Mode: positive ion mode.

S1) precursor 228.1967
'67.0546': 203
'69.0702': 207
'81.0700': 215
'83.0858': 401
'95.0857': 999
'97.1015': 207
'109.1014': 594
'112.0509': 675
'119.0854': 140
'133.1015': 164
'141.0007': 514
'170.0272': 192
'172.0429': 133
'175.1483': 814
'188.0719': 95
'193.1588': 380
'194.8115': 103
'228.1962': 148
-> Composition C13H26NO2+; not identified further. Observed at 369 s. CE 30.
Fragment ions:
67.0546: C5H7+
69.0702: C5H9+
81.0700: C6H9+
83.0858: C6H11+
95.0857: C7H11+
97.1015: C7H13+
109.1014: C8H13+
119.0854: C9H11+
133.1015: C10H13+ loss of C3H13NO2
175.1483: C13H19+ loss of 2 H2O + NH3
193.1588: C13H21O+ loss of H2O + NH3
228.1962: C13H26NO2+ precursor

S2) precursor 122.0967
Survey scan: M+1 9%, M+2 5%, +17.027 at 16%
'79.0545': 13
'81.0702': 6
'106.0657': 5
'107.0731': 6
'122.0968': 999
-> Composition C8H12N+; not identified further. Observed at 370 s. CE 30.
Fragment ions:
79.0545: C6H7+ loss of C2H5N
81.0702: C6H9+ loss of C2H3N
106.0657: C7H8N+ loss of CH4
107.0731: C7H9N+•
122.0968: C8H12N+ precursor

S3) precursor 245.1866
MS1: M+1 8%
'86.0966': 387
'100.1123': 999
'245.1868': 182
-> Ion C12H25N2O3+, likely [M+H]+ of C12H24N2O3; structure open. Observed at 370 s. CE 30.
Fragment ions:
86.0966: C5H12N+
100.1123: C6H14N+
245.1868: C12H25N2O3+ precursor

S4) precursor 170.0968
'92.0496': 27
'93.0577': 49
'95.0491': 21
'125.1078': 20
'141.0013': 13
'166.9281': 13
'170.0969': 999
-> Composition C12H12N+; not identified further. Likely class: Benzene and substituted derivatives. Observed at 370 s. CE 30.
Fragment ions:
92.0496: C6H6N+ loss of C6H6
93.0577: C6H7N+•
170.0969: C12H12N+ precursor

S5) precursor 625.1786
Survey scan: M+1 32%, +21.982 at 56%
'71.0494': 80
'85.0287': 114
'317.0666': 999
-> Composition C28H33O16+; not identified further. Observed at 370 s. CE 30.
Fragment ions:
71.0494: C4H7O+
85.0287: C4H5O2+
317.0666: C16H13O7+

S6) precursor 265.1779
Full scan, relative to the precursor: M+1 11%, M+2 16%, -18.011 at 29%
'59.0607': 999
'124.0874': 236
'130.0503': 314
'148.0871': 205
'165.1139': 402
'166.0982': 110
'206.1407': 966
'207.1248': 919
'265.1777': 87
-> Composition C12H21N6O+; not identified further. This ion alone may not settle the call. Observed at 371 s. CE 30.
Fragment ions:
59.0607: C2H7N2+
124.0874: C6H10N3+
148.0871: C8H10N3+
165.1139: C8H13N4+
166.0982: C8H12N3O+ loss of C4H9N3
206.1407: C10H16N5+ loss of C2H5NO
207.1248: C10H15N4O+ loss of C2H6N2
265.1777: C12H21N6O+ precursor

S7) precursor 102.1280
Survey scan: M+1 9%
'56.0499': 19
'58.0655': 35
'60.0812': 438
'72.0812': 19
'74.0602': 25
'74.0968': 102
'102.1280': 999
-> Composition C6H16N+; not identified further. Observed at 371 s. CE 30.
Fragment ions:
58.0655: C3H8N+ loss of C3H8
60.0812: C3H10N+ loss of C3H6
72.0812: C4H10N+ loss of C2H6
74.0968: C4H12N+ loss of C2H4
102.1280: C6H16N+ precursor

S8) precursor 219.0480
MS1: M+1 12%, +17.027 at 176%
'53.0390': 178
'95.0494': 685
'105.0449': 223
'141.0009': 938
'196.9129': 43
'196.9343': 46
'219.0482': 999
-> Ion C12H11O2S+, likely [M+H]+ of C12H10O2S; structure open. Likely class: Benzene and substituted derivatives. Observed at 371 s. CE 30.
Possible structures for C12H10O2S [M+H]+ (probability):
Diphenylsulfone, O=S(=O)(c1ccccc1)c1ccccc1 (0.45)
not listed (0.55)
Fragment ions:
53.0390: C4H5+
95.0494: C6H7O+
141.0009: C6H5O2S+ loss of C6H6
219.0482: C12H11O2S+ precursor

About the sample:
Species: Homo sapiens
MS platform: Thermo Q Exactive Plus Orbitrap
Method: HILIC, positive mode
Time: time point 6
Material: jejunum lumen supernatant
This injection: factor: Time point 6
Data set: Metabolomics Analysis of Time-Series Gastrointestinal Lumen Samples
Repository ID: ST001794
